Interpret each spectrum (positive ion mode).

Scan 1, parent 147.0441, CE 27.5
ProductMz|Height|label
65.0394|7|C5H5+ (loss of C4H2O2)
84.0450|1|
91.0548|73|C7H7+ (loss of C2O2)
92.0582|1|
119.0495|100|C8H7O+ (loss of CO)
119.0859|1|
120.0528|2|
147.0442|55|C9H7O2+ (precursor)
Which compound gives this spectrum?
Ion formula C9H7O2+; adduct and structure open. Estimated probability 1.00.

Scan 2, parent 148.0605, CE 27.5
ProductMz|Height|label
56.0504|5|C3H6N+ (loss of C2H4O4)
84.0451|100|C4H6NO+ (loss of CH2O2 + H2O)
85.0291|2|C4H5O2+ (loss of CH5NO2)
85.0485|1|
102.0555|22|C4H8NO2+ (loss of CH2O2)
130.0501|12|C5H8NO3+ (loss of H2O)
148.0605|3|C5H10NO4+ (precursor)
Annotation?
Level 2: glutamic acid | C5H9NO4 | [M+H]+ | NC(CCC(=O)O)C(=O)O Stereochemistry is not determined.

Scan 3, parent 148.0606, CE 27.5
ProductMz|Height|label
56.0504|5|C3H6N+ (loss of C2H4O4)
65.0393|1|
84.0451|100|C4H6NO+ (loss of CH2O2 + H2O)
85.0291|2|C4H5O2+ (loss of CH5NO2)
85.0484|3|
92.0582|3|
102.0555|22|C4H8NO2+ (loss of CH2O2)
120.0530|4|
121.0288|1|
130.0501|13|C5H8NO3+ (loss of H2O)
131.0535|1|
148.0608|3|C5H10NO4+ (precursor)
Which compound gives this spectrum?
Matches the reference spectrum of glutamic acid. Formula C5H9NO4, ion [M+H]+, structure NC(CCC(=O)O)C(=O)O.

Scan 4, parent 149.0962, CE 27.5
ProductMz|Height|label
53.0394|3|C4H5+ (loss of C6H8O)
65.0394|5|C5H5+ (loss of C5H8O)
69.0342|4|C4H5O+ (loss of C6H8)
79.0550|13|C6H7+ (loss of C4H6O)
91.0549|40|C7H7+ (loss of C3H6O)
93.0705|19|C7H9+ (loss of C3H4O)
103.0547|5|C8H7+ (loss of C2H6O)
105.0703|33|C8H9+ (loss of C2H4O)
106.0781|3|
107.0861|3|C8H11+ (loss of C2H2O)
109.0651|4|C7H9O+ (loss of C3H4)
115.0546|5|C9H7+ (loss of CH6O)
116.0624|17|C9H8+•
119.0859|6|C9H11+ (loss of CH2O)
121.0287|6|
121.0651|11|C8H9O+ (loss of C2H4)
121.1015|36|C9H13+ (loss of CO)
123.0807|3|C8H11O+ (loss of C2H2)
129.0702|5|
131.0857|22|C10H11+ (loss of H2O)
134.0729|3|
149.0963|100|C10H13O+ (precursor)
What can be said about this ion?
Ion formula C10H13O+; adduct and structure open. Estimated probability 1.00.

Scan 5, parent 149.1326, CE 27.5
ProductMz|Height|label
53.0394|2|
55.0551|2|
57.0707|4|
65.0395|12|C5H5+ (loss of C6H12)
69.0706|4|
79.0550|9|C6H7+ (loss of C5H10)
91.0548|11|C7H7+ (loss of C4H10)
93.0341|2|
93.0705|16|C7H9+ (loss of C4H8)
95.0499|2|
103.0549|3|
105.0704|28|C8H9+ (loss of C3H8)
107.0860|36|C8H11+ (loss of C3H6)
111.0445|2|
119.0860|9|C9H11+ (loss of C2H6)
121.0287|15|
121.0398|4|
121.1015|100|C9H13+ (loss of C2H4)
123.0808|5|
133.0764|3|
133.1015|2|
149.1328|21|C11H17+ (precursor)
What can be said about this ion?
Ion formula C11H17+; adduct and structure open. Estimated probability 1.00.

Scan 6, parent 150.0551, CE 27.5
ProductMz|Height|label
53.0394|4|C4H5+ (loss of C4H3NO2)
65.0395|3|C5H5+ (loss of C3H3NO2)
66.0427|1|
67.0551|19|C5H7+ (loss of C3HNO2)
72.9379|1|
79.0550|3|C6H7+ (loss of C2HNO2)
81.0341|1|C5H5O+ (loss of C3H3NO)
90.9484|1|
91.0550|1|
93.0577|1|
94.0657|50|C6H8N+ (loss of C2O2)
95.0495|2|C6H7O+ (loss of C2HNO)
96.0449|1|C5H6NO+ (loss of C3H2O)
104.0584|1|
105.0704|1|
106.0656|14|C7H8N+ (loss of CO2)
122.0323|1|
122.0603|30|C7H8NO+ (loss of CO)
123.0799|1|
133.0511|2|
148.0397|1|
150.0551|100|C8H8NO2+ (precursor)
Annotation?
[M+H-H2O]+, C8H9NO3, Cc1ncc(CO)c(C=O)c1O, Pyridoxal [level 2] No standard was run, so an isomer is possible.

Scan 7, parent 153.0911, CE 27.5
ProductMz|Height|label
55.0187|27|C3H3O+ (loss of C6H10O)
59.0500|26|C3H7O+ (loss of C6H6O)
65.0394|15|C5H5+ (loss of C4H8O2)
67.0550|22|C5H7+ (loss of C4H6O2)
69.0343|18|C4H5O+ (loss of C5H8O)
79.0549|54|C6H7+ (loss of C3H6O2)
81.0705|24|C6H9+ (loss of C3H4O2)
83.0498|24|C5H7O+ (loss of C4H6O)
91.0548|36|C7H7+ (loss of C2H6O2)
93.0704|33|C7H9+ (loss of C2H4O2)
95.0497|17|C6H7O+ (loss of C3H6O)
105.0703|23|C8H9+ (loss of CH4O2)
107.0496|16|C7H7O+ (loss of C2H6O)
107.0860|100|C8H11+ (loss of CH2O2)
109.0652|18|C7H9O+ (loss of C2H4O)
111.0444|37|C6H7O2+ (loss of C3H6)
111.0808|25|C7H11O+ (loss of C2H2O)
123.0806|49|C8H11O+ (loss of CH2O)
125.0600|18|C7H9O2+ (loss of C2H4)
125.0963|41|C8H13O+ (loss of CO)
135.0805|83|C9H11O+ (loss of H2O)
153.0911|47|C9H13O2+ (precursor)
Identity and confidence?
Ion formula C9H13O2+; adduct and structure open. Estimated probability 1.00.

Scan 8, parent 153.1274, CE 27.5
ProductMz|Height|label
55.0551|2|
57.0708|2|
59.0500|9|C3H7O+ (loss of C7H10)
67.0550|2|
73.0656|8|C4H9O+ (loss of C6H8)
79.0550|9|C6H7+ (loss of C4H10O)
81.0705|5|C6H9+ (loss of C4H8O)
91.0548|5|C7H7+ (loss of C3H10O)
93.0705|22|C7H9+ (loss of C3H8O)
95.0499|2|
97.0654|5|C6H9O+ (loss of C4H8)
105.0704|15|C8H9+ (loss of C2H8O)
107.0859|2|
109.1014|2|
111.0444|2|
111.0809|8|C7H11O+ (loss of C3H6)
119.0860|3|C9H11+ (loss of CH6O)
121.1015|58|C9H13+ (loss of CH4O)
123.0808|3|C8H11O+ (loss of C2H6)
123.1171|6|C9H15+ (loss of CH2O)
133.0762|2|
153.1275|100|C10H17O+ (precursor)
Best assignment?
Ion formula C10H17O+; adduct and structure open. Estimated probability 1.00.

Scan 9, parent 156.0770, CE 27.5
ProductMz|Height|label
62.9826|11|
82.0532|2|
83.0611|9|C4H7N2+ (*Cc1cnc[nH]1)
93.0453|6|C5H5N2+ (loss of CH5NO2)
95.0610|7|C5H7N2+ (loss of CH3NO2)
98.0969|21|
110.0717|100|C5H8N3+ histidine immonium
156.0770|13|C6H10N3O2+ (precursor)
Identity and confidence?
Level 2: histidine | C6H9N3O2 | [M+H]+ | NC(Cc1cnc[nH]1)C(=O)O A positional isomer or stereoisomer could give the same spectrum.

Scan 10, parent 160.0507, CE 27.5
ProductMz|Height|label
92.0501|2|C6H6N+ (loss of C2N2O)
105.0452|2|C6H5N2+ (loss of C2HNO)
132.0558|11|C7H6N3+ (loss of CO)
135.0556|2|
160.0507|100|C8H6N3O+ (precursor)
Annotation?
C8H6N3O+; most likely C8H5N3O as [M+H]+. No structure assigned. Estimated probability 0.97.
Candidates for C8H5N3O [M+H]+, with the chance of each: 2-isocyanato-1H-benzimidazole, O=C=Nc1nc2ccccc2[nH]1 (45%) | N=C1N=c2ccccc2=NC1=O (in silico) (7%) | 2-oxo-3H-benzimidazole-1-carbonitrile, N#Cn1c(=O)[nH]c2ccccc21 (3%) | none of these (45%)

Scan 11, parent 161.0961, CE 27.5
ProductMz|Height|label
55.0187|1|
60.0816|1|
69.0342|1|
79.0548|1|
91.0548|3|C7H7+ (loss of C4H6O)
93.0704|2|C7H9+ (loss of C4H4O)
105.0704|28|C8H9+ (loss of C3H4O)
107.0494|2|C7H7O+ (loss of C4H6)
117.0704|1|C9H9+ (loss of C2H4O)
119.0857|2|C9H11+ (loss of C2H2O)
121.0651|12|C8H9O+ (loss of C3H4)
128.0626|2|
131.0494|2|C9H7O+ (loss of C2H6)
131.0853|1|
132.0572|1|
133.0650|2|C9H9O+ (loss of C2H4)
133.1014|19|C10H13+ (loss of CO)
143.0854|3|C11H11+ (loss of H2O)
145.0650|2|C10H9O+ (loss of CH4)
146.0727|22|C10H10O+•
159.0805|1|
161.0962|100|C11H13O+ (precursor)
Annotation?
Ion formula C11H13O+; adduct and structure open. Estimated probability 1.00.
Candidates, with the chance of each: 2,8-dimethyl-3,4-dihydro-2H-chromen-4-ol, Cc1cccc2c1OC(C)CC2O as [M+H-H2O]+ (4%) | 2,6-dimethyl-2H-chromene, Cc1ccc2c(c1)C=CC(C)O2 as [M+H]+ (3%) | 2,7-dimethyl-2H-chromene, Cc1ccc2c(c1)OC(C)C=C2 as [M+H]+ (3%) | Cc1ccc2c(c1)C(O)C(C)CO2 as [M+H-H2O]+ (in silico) (3%) | none of these (87%)

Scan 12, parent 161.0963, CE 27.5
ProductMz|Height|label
67.0552|2|C5H7+ (loss of C6H6O)
69.0343|7|C4H5O+ (loss of C7H8)
79.0550|4|C6H7+ (loss of C5H6O)
81.0706|2|C6H9+ (loss of C5H4O)
91.0549|9|C7H7+ (loss of C4H6O)
93.0705|3|C7H9+ (loss of C4H4O)
95.0496|1|C6H7O+ (loss of C5H6)
105.0704|20|C8H9+ (loss of C3H4O)
115.0546|2|C9H7+ (loss of C2H6O)
117.0704|3|C9H9+ (loss of C2H4O)
119.0859|10|C9H11+ (loss of C2H2O)
119.9571|1|
121.0654|2|C8H9O+ (loss of C3H4)
128.0623|6|C10H8+•
131.0858|1|C10H11+ (loss of CH2O)
133.0650|4|C9H9O+ (loss of C2H4)
133.1014|11|C10H13+ (loss of CO)
143.0856|8|C11H11+ (loss of H2O)
145.0646|3|C10H9O+ (loss of CH4)
146.0728|7|C10H10O+•
159.0806|3|
161.0963|100|C11H13O+ (precursor)
What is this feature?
Ion formula C11H13O+; adduct and structure open. Estimated probability 1.00.

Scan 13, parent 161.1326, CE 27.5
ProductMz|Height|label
53.0394|2|
55.0551|11|C4H7+
67.0551|5|C5H7+ (loss of C7H10)
69.0707|11|C5H9+ (loss of C7H8)
79.0549|9|C6H7+ (loss of C6H10)
81.0705|15|C6H9+ (loss of C6H8)
91.0548|27|C7H7+ (loss of C5H10)
93.0704|15|C7H9+ (loss of C5H8)
95.0860|2|
103.0546|2|
105.0704|87|C8H9+ (loss of C4H8)
107.0859|8|C8H11+ (loss of C4H6)
117.0702|5|C9H9+ (loss of C3H8)
119.0859|100|C9H11+ (loss of C3H6)
121.1013|2|
128.0623|5|
131.0857|7|C10H11+ (loss of C2H6)
133.1014|52|C10H13+ (loss of C2H4)
143.0858|8|
146.1091|2|
159.1168|4|
161.1326|78|C12H17+ (precursor)
What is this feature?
Ion formula C12H17+; adduct and structure open. Estimated probability 0.99.

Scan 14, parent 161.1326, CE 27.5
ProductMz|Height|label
55.0551|6|C4H7+
69.0707|2|
79.0549|1|
91.0549|6|C7H7+ (loss of C5H10)
93.0705|1|
105.0704|12|C8H9+ (loss of C4H8)
107.0859|1|
117.0702|2|
119.0859|100|C9H11+ (loss of C3H6)
120.0889|1|
121.1017|2|
131.0856|1|
133.1013|13|C10H13+ (loss of C2H4)
161.1327|17|C12H17+ (precursor)
Best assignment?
Ion formula C12H17+; adduct and structure open. Estimated probability 1.00.

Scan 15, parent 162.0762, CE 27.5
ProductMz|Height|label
56.0504|16|C3H6N+
74.0608|2|
84.0451|100|C4H6NO+ (loss of C2H6O3)
85.0291|2|C4H5O2+ (loss of C2H7NO2)
89.0393|4|
99.0448|1|C5H7O2+ (loss of CH5NO2)
102.0556|3|C4H8NO2+ (*CCC(N)C(=O)O)
103.0397|1|C4H7O3+ (loss of C2H5NO)
116.0710|43|C5H10NO2+ (loss of CH2O2)
117.0341|3|
120.0658|2|
130.0501|19|C5H8NO3+ (loss of CH4O)
135.0442|4|
144.0656|1|C6H10NO3+ (loss of H2O)
145.0289|2|
145.0497|7|C6H9O4+ (loss of NH3)
162.0764|5|C6H12NO4+ (precursor)
What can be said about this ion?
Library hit: Glutamic acid gamma methyl ester; C6H11NO4; [M+H]+; COC(=O)CCC(N)C(=O)O.

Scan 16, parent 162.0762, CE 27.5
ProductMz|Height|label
56.0504|19|C3H6N+
57.0344|1|C3H5O+
60.0453|1|
74.0609|20|
84.0451|100|C4H6NO+ (loss of C2H6O3)
85.0289|4|C4H5O2+ (loss of C2H7NO2)
85.0651|1|
89.0392|2|
98.0608|1|C5H8NO+ (loss of CH2O2 + H2O)
99.0446|1|C5H7O2+ (loss of CH5NO2)
102.0556|8|C4H8NO2+ (*CCC(N)C(=O)O)
103.0394|3|C4H7O3+ (loss of C2H5NO)
116.0710|44|C5H10NO2+ (loss of CH2O2)
117.0338|1|
120.0660|17|
130.0502|19|C5H8NO3+ (loss of CH4O)
144.0659|1|C6H10NO3+ (loss of H2O)
145.0497|5|C6H9O4+ (loss of NH3)
162.0766|5|C6H12NO4+ (precursor)
Identity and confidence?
Level 2: Glutamic acid gamma methyl ester | C6H11NO4 | [M+H]+ | COC(=O)CCC(N)C(=O)O No standard was run, so an isomer is possible.

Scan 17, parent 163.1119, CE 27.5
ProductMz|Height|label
55.0551|5|C4H7+
69.0343|9|C4H5O+ (loss of C7H10)
79.0549|10|C6H7+ (loss of C5H8O)
91.0549|13|C7H7+ (loss of C4H8O)
93.0705|18|C7H9+ (loss of C4H6O)
95.0497|8|C6H7O+ (loss of C5H8)
103.0547|10|C8H7+ (loss of C3H8O)
105.0704|14|C8H9+ (loss of C3H6O)
107.0496|5|C7H7O+ (loss of C4H8)
107.0860|26|C8H11+ (loss of C3H4O)
117.0702|8|C9H9+ (loss of C2H6O)
119.0859|8|C9H11+ (loss of C2H4O)
121.0651|23|C8H9O+ (loss of C3H6)
121.1015|22|C9H13+ (loss of C2H2O)
130.0779|5|C10H10+•
131.0492|11|
133.0285|5|
135.0443|10|
135.0807|7|C9H11O+ (loss of C2H4)
135.1169|11|C10H15+ (loss of CO)
145.1013|21|C11H13+ (loss of H2O)
163.1118|100|C11H15O+ (precursor)
Identity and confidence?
Ion formula C11H15O+; adduct and structure open. Estimated probability 1.00.

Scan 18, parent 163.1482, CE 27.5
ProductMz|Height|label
53.0394|3|
55.0552|11|C4H7+
57.0708|6|C4H9+
69.0708|29|C5H9+ (loss of C7H10)
79.0550|13|C6H7+ (loss of C6H12)
81.0706|4|
83.0862|16|C6H11+ (loss of C6H8)
91.0549|10|C7H7+ (loss of C5H12)
93.0705|27|C7H9+ (loss of C5H10)
95.0862|6|C7H11+ (loss of C5H8)
103.0545|3|
105.0704|15|C8H9+ (loss of C4H10)
107.0496|4|
107.0861|78|C8H11+ (loss of C4H8)
108.0942|4|
119.0859|8|C9H11+ (loss of C3H8)
121.1016|100|C9H13+ (loss of C3H6)
131.0494|3|
135.0444|8|
135.1171|23|C10H15+ (loss of C2H4)
145.1011|6|
163.1483|35|C12H19+ (precursor)
What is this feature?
Ion formula C12H19+; adduct and structure open. Estimated probability 1.00.

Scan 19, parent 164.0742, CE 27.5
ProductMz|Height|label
56.0504|69|C3H6N+
63.0272|1|C2H7S+
74.0244|21|C2H4NO2+ (loss of C4H10S)
74.0608|25|C3H8NO+ (loss of C3H6OS)
84.0451|12|C4H6NO+ (loss of C2H8OS)
85.0291|2|C4H5O2+ (loss of C2H9NS)
102.0555|100|C4H8NO2+ (*CCC(N)C(=O)O)
164.0742|1|C6H14NO2S+ (precursor)
Annotation?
Putatively S-methylmethionine (C6H14NO2S, [M]+): C[S+](C)CCC(N)C(=O)O Isomers are not excluded. (Carboxylic acids and derivatives).

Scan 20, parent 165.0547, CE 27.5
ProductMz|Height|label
65.0394|1|
91.0548|20|C7H7+ (loss of C2H2O3)
119.0495|43|C8H7O+ (loss of CH2O2)
123.0443|1|
147.0441|100|C9H7O2+ (loss of H2O)
165.0551|2|C9H9O3+ (precursor)
What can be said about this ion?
Ion formula C9H9O3+; adduct and structure open. Estimated probability 1.00.

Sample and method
Study organism: Begonia cucullata
Instrument: Q Exactive
Title: Reference metabolome of Begonia cucullata, several tissues, redundant spectra removed
